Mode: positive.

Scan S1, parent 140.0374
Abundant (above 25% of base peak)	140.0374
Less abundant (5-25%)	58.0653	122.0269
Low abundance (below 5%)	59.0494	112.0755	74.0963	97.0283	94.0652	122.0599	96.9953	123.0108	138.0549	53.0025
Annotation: C3H10NO3S+; most likely C3H9NO3S as [M+H]+. No structure assigned. Elutes at 97 s.
Annotated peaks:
  140.0374 C3H10NO3S+ (precursor)
  122.0269 C3H8NO2S+ (loss of H2O)
  96.9953 CH5O3S+ (loss of C2H5N)
  59.0494 C3H7O+ (loss of H3NO2S)
  58.0653 C3H8N+ (loss of H2O3S)

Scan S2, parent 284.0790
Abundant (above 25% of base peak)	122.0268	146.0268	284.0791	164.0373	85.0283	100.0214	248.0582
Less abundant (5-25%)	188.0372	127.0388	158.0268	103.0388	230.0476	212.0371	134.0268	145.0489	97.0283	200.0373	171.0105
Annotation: C9H18NO7S+; most likely C9H17NO7S as [M+H]+. No structure assigned. Elutes at 100 s.
Annotated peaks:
  284.0791 C9H18NO7S+ (precursor)
  248.0582 C9H14NO5S+ (loss of 2 H2O)
  230.0476 C9H12NO4S+ (loss of 3 H2O)
  212.0371 C9H10NO3S+ (loss of H8O4)
  200.0373 C8H10NO3S+ (loss of CH8O4)
  188.0372 C7H10NO3S+ (loss of C2H8O4)
  171.0105 C7H7O3S+ (loss of C2H11NO4)
  164.0373 C5H10NO3S+ (loss of C4H8O4)
  158.0268 C6H8NO2S+ (loss of C3H10O5)
  146.0268 C5H8NO2S+ (loss of C4H10O5)
  145.0489 C6H9O4+ (loss of C3H9NO3S)
  134.0268 C4H8NO2S+ (loss of C5H10O5)
  127.0388 C6H7O3+ (loss of C3H11NO4S)
  122.0268 C3H8NO2S+ (loss of C6H10O5)
  103.0388 C4H7O3+ (loss of C5H11NO4S)
  100.0214 C4H6NS+ (loss of C5H12O7)
  97.0283 C5H5O2+ (loss of C4H13NO5S)
  85.0283 C4H5O2+ (loss of C5H13NO5S)

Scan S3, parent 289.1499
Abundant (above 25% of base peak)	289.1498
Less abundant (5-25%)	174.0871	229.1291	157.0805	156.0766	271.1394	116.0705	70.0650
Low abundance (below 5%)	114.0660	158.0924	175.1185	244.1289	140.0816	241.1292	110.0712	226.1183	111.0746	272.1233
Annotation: C11H21N4O5+; most likely C11H20N4O5 as [M+H]+. No structure assigned. Elutes at 100 s.
Annotated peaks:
  289.1498 C11H21N4O5+ (precursor)
  272.1233 C11H18N3O5+ (loss of NH3)
  271.1394 C11H19N4O4+ (loss of H2O)
  244.1289 C10H18N3O4+ (loss of CH3NO)
  241.1292 C10H17N4O3+ (loss of CH4O2)
  229.1291 C9H17N4O3+ (loss of C2H4O2)
  226.1183 C10H16N3O3+ (loss of CH5NO2)
  175.1185 C6H15N4O2+ (loss of C5H6O3)
  174.0871 C6H12N3O3+ (loss of C5H9NO2)
  158.0924 C6H12N3O2+ (loss of C5H9NO3)
  156.0766 C6H10N3O2+ (loss of C5H11NO3)
  140.0816 C6H10N3O+ (loss of C5H11NO4)
  116.0705 C5H10NO2+ (loss of C6H11N3O3)
  114.0660 C4H8N3O+ (loss of C7H13NO4)
  110.0712 C5H8N3+ (loss of C6H13NO5)
  70.0650 C4H8N+
Chance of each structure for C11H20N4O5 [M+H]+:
  0.49 NC(CCCN=C1NC(=O)C(CC(O)CO)N1)C(=O)O
  0.06 CC1(C(O)CO)NC(=NCCCC(N)C(=O)O)NC1=O
  0.45 none of these

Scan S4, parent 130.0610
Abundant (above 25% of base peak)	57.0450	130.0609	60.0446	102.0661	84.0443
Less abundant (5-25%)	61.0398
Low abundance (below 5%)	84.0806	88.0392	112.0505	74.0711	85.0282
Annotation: C4H8N3O2+; most likely C4H7N3O2 as [M+H]+. No structure assigned. Elutes at 101 s.
Annotated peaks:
  130.0609 C4H8N3O2+ (precursor)
  102.0661 C3H8N3O+ (loss of CO)
  60.0446 C2H6NO+ (loss of C2H2N2O)
  57.0450 C2H5N2+ (loss of C2H3NO2)
Chance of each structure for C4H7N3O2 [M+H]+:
  0.33 2-amino-4-hydroxy-3-methyl-4H-imidazol-5-one, CN1C(=N)NC(=O)C1O
  0.04 5-hydroxy-2-methyliminoimidazolidin-4-one, CN=C1NC(=O)C(O)N1
  0.63 none of these

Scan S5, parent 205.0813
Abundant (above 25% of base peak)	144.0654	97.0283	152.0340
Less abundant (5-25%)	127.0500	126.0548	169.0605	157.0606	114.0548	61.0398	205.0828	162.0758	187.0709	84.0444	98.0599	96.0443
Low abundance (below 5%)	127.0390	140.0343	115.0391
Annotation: Ion formula C7H13N2O5+; adduct and structure open. Elutes at 101 s.
Annotated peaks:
  205.0828 C7H13N2O5+ (precursor)
  187.0709 C7H11N2O4+ (loss of H2O)
  169.0605 C7H9N2O3+ (loss of 2 H2O)
  162.0758 C6H12NO4+ (loss of HNCO)
  157.0606 C6H9N2O3+ (loss of CH4O2)
  152.0340 C7H6NO3+ (loss of 2 H2O + NH3)
  144.0654 C6H10NO3+ (loss of CH3NO2)
  127.0500 C5H7N2O2+ (loss of C2H6O3)
  127.0390 C6H7O3+ (loss of CH6N2O2)
  126.0548 C6H8NO2+ (loss of CH5NO3)
  114.0548 C5H8NO2+ (loss of C2H5NO3)
  98.0599 C5H8NO+ (loss of C2H5NO4)
  97.0283 C5H5O2+ (loss of C2H8N2O3)
  96.0443 C5H6NO+ (loss of C2H7NO4)
  84.0444 C4H6NO+ (loss of C3H7NO4)

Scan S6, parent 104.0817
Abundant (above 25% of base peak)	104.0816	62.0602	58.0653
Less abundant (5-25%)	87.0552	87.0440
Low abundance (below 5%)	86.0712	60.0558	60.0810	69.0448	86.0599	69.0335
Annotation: C3H10N3O+; most likely C3H9N3O as [M+H]+. No structure assigned. Elutes at 101 s.
Annotated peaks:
  104.0816 C3H10N3O+ (precursor)
  87.0552 C3H7N2O+ (loss of NH3)
  86.0712 C3H8N3+ (loss of H2O)
  62.0602 C2H8NO+ (loss of CH2N2)
Chance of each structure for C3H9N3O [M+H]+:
  0.26 2-(2-hydroxyethyl)guanidine, NC(N)=NCCO
  0.74 none of these

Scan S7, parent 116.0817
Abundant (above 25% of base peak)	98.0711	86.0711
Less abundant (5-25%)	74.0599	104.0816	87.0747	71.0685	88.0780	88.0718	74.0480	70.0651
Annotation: C4H10N3O+; most likely C4H9N3O as [M+H]+. No structure assigned. Elutes at 104 s.
Annotated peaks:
  98.0711 C4H8N3+ (loss of H2O)
  86.0711 C3H8N3+ (loss of CH2O)
  74.0599 C3H8NO+ (loss of CH2N2)
Chance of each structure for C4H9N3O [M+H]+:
  0.28 (2-amino-4,5-dihydroimidazol-1-yl)methanol, NC1=NCCN1CO
  0.06 (4,5-dihydro-1H-imidazol-2-ylamino)methanol, OCNC1=NCCN1
  0.66 none of these

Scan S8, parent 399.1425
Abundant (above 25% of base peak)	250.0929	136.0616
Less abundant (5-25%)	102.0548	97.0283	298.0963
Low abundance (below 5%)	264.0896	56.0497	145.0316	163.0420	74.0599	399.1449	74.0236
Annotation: C15H23N6O5S, seen as [M]+. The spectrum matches S-adenosyl-L-methionine, C[S+](CCC(N)C(=O)O)CC1OC(n2cnc3c(N)ncnc32)C(O)C1O (MSI level 2). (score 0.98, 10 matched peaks). Elutes at 105 s.
Annotated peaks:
  399.1449 C15H23N6O5S+ (precursor)
  298.0963 C11H16N5O3S+ (loss of C4H7NO2)
  264.0896 C10H18NO5S+ (loss of C5H5N5)
  250.0929 C10H12N5O3+ (piece *CC1OC(n2cnc3c(N)ncnc32)C(O)C1O)
  163.0420 C6H11O3S+
  145.0316 C6H9O2S+
  136.0616 C5H6N5+ protonated adenine
  102.0548 C4H8NO2+ (piece *CCC(N)C(=O)O)
  97.0283 C5H5O2+
  74.0599 C3H8NO+
  56.0497 C3H6N+

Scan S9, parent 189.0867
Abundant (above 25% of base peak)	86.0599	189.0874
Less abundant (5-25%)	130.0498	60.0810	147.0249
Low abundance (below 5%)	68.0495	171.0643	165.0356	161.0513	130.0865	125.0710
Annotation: Ion formula C7H13N2O4+; adduct and structure open. Elutes at 108 s.
Annotated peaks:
  189.0874 C7H13N2O4+ (precursor)
  130.0498 C5H8NO3+ (loss of C2H5NO)
  86.0599 C4H8NO+ (loss of C3H5NO3)
  68.0495 C4H6N+ (loss of C3H7NO4)
  60.0810 C3H10N+ (loss of C4H3NO4)

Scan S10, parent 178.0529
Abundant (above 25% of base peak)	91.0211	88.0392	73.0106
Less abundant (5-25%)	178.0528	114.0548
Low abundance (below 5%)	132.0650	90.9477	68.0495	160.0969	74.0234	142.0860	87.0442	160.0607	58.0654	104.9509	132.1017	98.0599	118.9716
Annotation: C6H12NO3S+; most likely C6H11NO3S as [M+H]+. No structure assigned. Elutes at 108 s.
Annotated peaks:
  178.0528 C6H12NO3S+ (precursor)
  114.0548 C5H8NO2+ (loss of CH4OS)
  91.0211 C3H7OS+ (loss of C3H5NO2)
  88.0392 C3H6NO2+ (loss of C3H6OS)
  73.0106 C3H5S+ (loss of C3H7NO3)
Chance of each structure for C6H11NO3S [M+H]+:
  0.47 S-(1-Propenyl)-cysteine sulfoxide, CC=C[S+]([O-])CC(N)C(=O)O
  0.11 5-methyl-1-oxo-1,4-thiazinane-2-carboxylic acid, CC1C[S+]([O-])C(C(=O)O)CN1
  0.06 5-methyl-1-oxido-1,4-thiazinan-1-ium-3-carboxylic acid, CC1C[S+]([O-])CC(C(=O)O)N1
  0.36 none of these

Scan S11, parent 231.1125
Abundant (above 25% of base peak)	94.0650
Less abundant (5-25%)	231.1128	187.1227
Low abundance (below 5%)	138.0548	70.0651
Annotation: Ion formula C13H15N2O2+; adduct and structure open. Elutes at 111 s.
Annotated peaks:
  231.1128 C13H15N2O2+ (precursor)
  187.1227 C12H15N2+ (loss of CO2)
  138.0548 C7H8NO2+ (loss of C6H7N)
  94.0650 C6H8N+ (loss of C7H7NO2)

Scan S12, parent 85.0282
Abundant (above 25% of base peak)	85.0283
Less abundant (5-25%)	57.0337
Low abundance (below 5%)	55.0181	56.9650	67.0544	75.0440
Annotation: Ion formula C4H5O2+; adduct and structure open. Elutes at 111 s.
Annotated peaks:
  85.0283 C4H5O2+ (precursor)
  57.0337 C3H5O+ (loss of CO)
  55.0181 C3H3O+ (loss of CH2O)

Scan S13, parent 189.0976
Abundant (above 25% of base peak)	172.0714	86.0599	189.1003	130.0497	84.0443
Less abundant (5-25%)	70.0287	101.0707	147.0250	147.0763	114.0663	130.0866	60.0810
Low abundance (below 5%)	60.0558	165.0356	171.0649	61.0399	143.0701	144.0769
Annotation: Ion formula C6H13N4O3+; adduct and structure open. Class: Carboxylic acids and derivatives. Elutes at 113 s.
Annotated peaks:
  172.0714 C6H10N3O3+ (loss of NH3)
  147.0763 C5H11N2O3+ (loss of CH2N2)
  130.0497 C5H8NO3+ (loss of CH5N3)
  114.0663 C4H8N3O+ (loss of C2H5NO2)
  101.0707 C4H9N2O+ (loss of C2H4N2O2)
  86.0599 C4H8NO+ (loss of C2H5N3O2)
  84.0443 C4H6NO+ (loss of C2H7N3O2)
  70.0287 C3H4NO+ (loss of C3H9N3O2)
  60.0810 C3H10N+ (loss of C3H3N3O3)

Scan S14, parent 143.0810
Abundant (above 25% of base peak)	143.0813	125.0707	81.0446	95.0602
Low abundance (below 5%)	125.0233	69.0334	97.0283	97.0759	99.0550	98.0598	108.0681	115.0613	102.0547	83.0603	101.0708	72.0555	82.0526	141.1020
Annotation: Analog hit: Histidinol | NC(CO)Cc1cnc[nH]1 | [M+H]+ | delta +0.9840 | +O -HN. (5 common, 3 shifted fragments) Formula C6H10N2O2, [M+H]+. Most simply NH replaced by O (such as amide to acid), position undetermined. The scaffold is a hypothesis. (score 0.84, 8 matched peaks). Elutes at 114 s.
Annotated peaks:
  143.0813 C6H11N2O2+ (precursor)
  125.0707 C6H9N2O+ (loss of H2O)
  99.0550 C4H7N2O+ (loss of C2H4O)
  98.0598 C5H8NO+ (loss of CH3NO)
  97.0759 C5H9N2+ (loss of CH2O2)
  95.0602 C5H7N2+ (loss of CH4O2)
  83.0603 C4H7N2+ (loss of C2H4O2)
  81.0446 C4H5N2+ (loss of C2H6O2)
  69.0334 C4H5O+ (loss of C2H6N2O)

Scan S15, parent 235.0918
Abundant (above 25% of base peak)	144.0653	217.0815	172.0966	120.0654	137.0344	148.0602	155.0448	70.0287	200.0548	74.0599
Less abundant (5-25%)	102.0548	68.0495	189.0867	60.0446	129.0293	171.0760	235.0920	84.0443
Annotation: C8H15N2O6+; most likely C8H14N2O6 as [M+H]+. No structure assigned. Elutes at 118 s.
Annotated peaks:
  235.0920 C8H15N2O6+ (precursor)
  217.0815 C8H13N2O5+ (loss of H2O)
  200.0548 C8H10NO5+ (loss of H2O + NH3)
  189.0867 C7H13N2O4+ (loss of CH2O2)
  171.0760 C7H11N2O3+ (loss of CH2O2 + H2O)
  155.0448 C6H7N2O3+ (loss of C2H8O3)
  148.0602 C5H10NO4+ (loss of C3H5NO2)
  144.0653 C6H10NO3+ (loss of C2H5NO3)
  137.0344 C6H5N2O2+ (loss of C2H10O4)
  129.0293 C4H5N2O3+ (loss of C4H10O3)
  120.0654 C4H10NO3+ (loss of C4H5NO3)
  102.0548 C4H8NO2+ (loss of C4H7NO4)
  84.0443 C4H6NO+ (loss of C4H9NO5)
  74.0599 C3H8NO+ (loss of C5H7NO5)
  70.0287 C3H4NO+ (loss of C5H11NO5)
  68.0495 C4H6N+ (loss of C4H9NO6)
  60.0446 C2H6NO+ (loss of C6H9NO5)
Chance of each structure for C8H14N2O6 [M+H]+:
  0.38 beta-aspartyl-threonine, CC(O)C(NC(=O)CC(N)C(=O)O)C(=O)O
  0.09 aspartylthreonine, CC(O)C(NC(=O)C(N)CC(=O)O)C(=O)O
  0.53 none of these

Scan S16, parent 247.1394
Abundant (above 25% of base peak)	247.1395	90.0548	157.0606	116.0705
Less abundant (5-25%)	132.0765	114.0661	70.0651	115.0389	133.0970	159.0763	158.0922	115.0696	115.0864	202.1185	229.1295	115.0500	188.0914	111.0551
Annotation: C9H19N4O4+; most likely C9H18N4O4 as [M+H]+. No structure assigned. Elutes at 118 s.
Annotated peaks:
  247.1395 C9H19N4O4+ (precursor)
  229.1295 C9H17N4O3+ (loss of H2O)
  202.1185 C8H16N3O3+ (loss of CH3NO)
  188.0914 C8H14NO4+ (loss of CH5N3)
  159.0763 C6H11N2O3+ (loss of C3H8N2O)
  158.0922 C6H12N3O2+ (loss of C3H7NO2)
  157.0606 C6H9N2O3+ (loss of C3H10N2O)
  133.0970 C5H13N2O2+ (loss of C4H6N2O2)
  132.0765 C4H10N3O2+ (loss of C5H9NO2)
  116.0705 C5H10NO2+ (loss of C4H9N3O2)
  115.0864 C5H11N2O+ (loss of C4H8N2O3)
  115.0500 C4H7N2O2+ (loss of C5H12N2O2)
  115.0389 C5H7O3+ (loss of C4H12N4O)
  114.0661 C4H8N3O+ (loss of C5H11NO3)
  111.0551 C5H7N2O+ (loss of C4H12N2O3)
  90.0548 C3H8NO2+ (loss of C6H11N3O2)
  70.0651 C4H8N+ (loss of C5H11N3O4)

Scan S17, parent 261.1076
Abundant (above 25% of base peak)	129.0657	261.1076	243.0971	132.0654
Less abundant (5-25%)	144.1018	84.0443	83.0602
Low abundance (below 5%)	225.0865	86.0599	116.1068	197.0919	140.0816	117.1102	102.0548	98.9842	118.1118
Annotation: C10H17N2O6+; most likely C10H16N2O6 as [M+H]+. No structure assigned. Elutes at 119 s.
Annotated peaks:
  261.1076 C10H17N2O6+ (precursor)
  243.0971 C10H15N2O5+ (loss of H2O)
  225.0865 C10H13N2O4+ (loss of 2 H2O)
  144.1018 C7H14NO2+ (loss of C3H3NO4)
  132.0654 C5H10NO3+ (loss of C5H7NO3)
  129.0657 C5H9N2O2+ (loss of C5H8O4)
  84.0443 C4H6NO+ (loss of C6H11NO5)
  83.0602 C4H7N2+ (loss of C6H10O6)

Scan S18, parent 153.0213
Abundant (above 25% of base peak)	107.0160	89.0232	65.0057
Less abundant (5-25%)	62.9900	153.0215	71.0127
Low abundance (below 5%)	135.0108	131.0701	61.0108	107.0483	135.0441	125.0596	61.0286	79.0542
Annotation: C4H9O4S+; most likely C4H8O4S as [M+H]+. No structure assigned. Elutes at 119 s.
Annotated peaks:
  153.0215 C4H9O4S+ (precursor)
  135.0108 C4H7O3S+ (loss of H2O)
  107.0160 C3H7O2S+ (loss of CH2O2)
  89.0232 C3H5O3+ (loss of CH4OS)
  71.0127 C3H3O2+ (loss of CH6O2S)
  65.0057 CH5OS+ (loss of C3H4O3)
  62.9900 CH3OS+ (loss of C3H6O3)
Chance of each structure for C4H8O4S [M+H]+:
  0.20 2-hydroxy-3-methylsulfinylpropanoic acid, C[S+]([O-])CC(O)C(=O)O (in silico)
  0.05 3-Hydroxy-3-(methyl-sulphinyl)-propanoic acid, C[S+]([O-])C(O)CC(=O)O
  0.75 none of these

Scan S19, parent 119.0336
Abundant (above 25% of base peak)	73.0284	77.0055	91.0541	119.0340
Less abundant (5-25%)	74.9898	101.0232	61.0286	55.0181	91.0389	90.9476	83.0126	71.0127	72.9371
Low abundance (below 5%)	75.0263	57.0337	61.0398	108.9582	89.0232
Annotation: C4H7O4+; most likely C4H6O4 as [M+H]+. No structure assigned. Elutes at 124 s.
Annotated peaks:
  119.0340 C4H7O4+ (precursor)
  101.0232 C4H5O3+ (loss of H2O)
  91.0389 C3H7O3+ (loss of CO)
  83.0126 C4H3O2+ (loss of 2 H2O)
  73.0284 C3H5O2+ (loss of CH2O2)
  71.0127 C3H3O2+ (loss of CH4O2)
  61.0286 C2H5O2+ (loss of C2H2O2)
  57.0337 C3H5O+ (loss of CH2O3)
  55.0181 C3H3O+ (loss of CH2O2 + H2O)

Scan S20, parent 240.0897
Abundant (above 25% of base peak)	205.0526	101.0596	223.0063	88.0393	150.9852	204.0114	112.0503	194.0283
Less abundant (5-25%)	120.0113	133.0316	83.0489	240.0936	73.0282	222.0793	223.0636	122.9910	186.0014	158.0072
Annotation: C8H18NO5S+; most likely C8H17NO5S as [M+H]+. No structure assigned. Class: Carboxylic acids and derivatives. Elutes at 124 s.
Annotated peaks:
  223.0636 C8H15O5S+ (loss of NH3)
  222.0793 C8H16NO4S+ (loss of H2O)
  205.0526 C8H13O4S+ (loss of H2O + NH3)
  133.0316 C5H9O2S+ (loss of C3H9NO3)
  120.0113 C3H6NO2S+ (loss of C5H12O3)
  101.0596 C5H9O2+ (loss of C3H9NO3S)
  88.0393 C3H6NO2+ (loss of C5H12O3S)
  83.0489 C5H7O+ (loss of C3H11NO4S)
  73.0282 C3H5O2+ (loss of C5H13NO3S)
Chance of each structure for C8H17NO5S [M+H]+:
  0.05 NC(CSCC(O)CC(O)CO)C(=O)O (in silico)
  0.05 NC(CSCCC(O)C(O)CO)C(=O)O (in silico)
  0.90 none of these

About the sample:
Organism or sample type: Homo sapiens
Method: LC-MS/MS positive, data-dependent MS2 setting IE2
Material: urine
Treatment: nonsmokers
Dataset: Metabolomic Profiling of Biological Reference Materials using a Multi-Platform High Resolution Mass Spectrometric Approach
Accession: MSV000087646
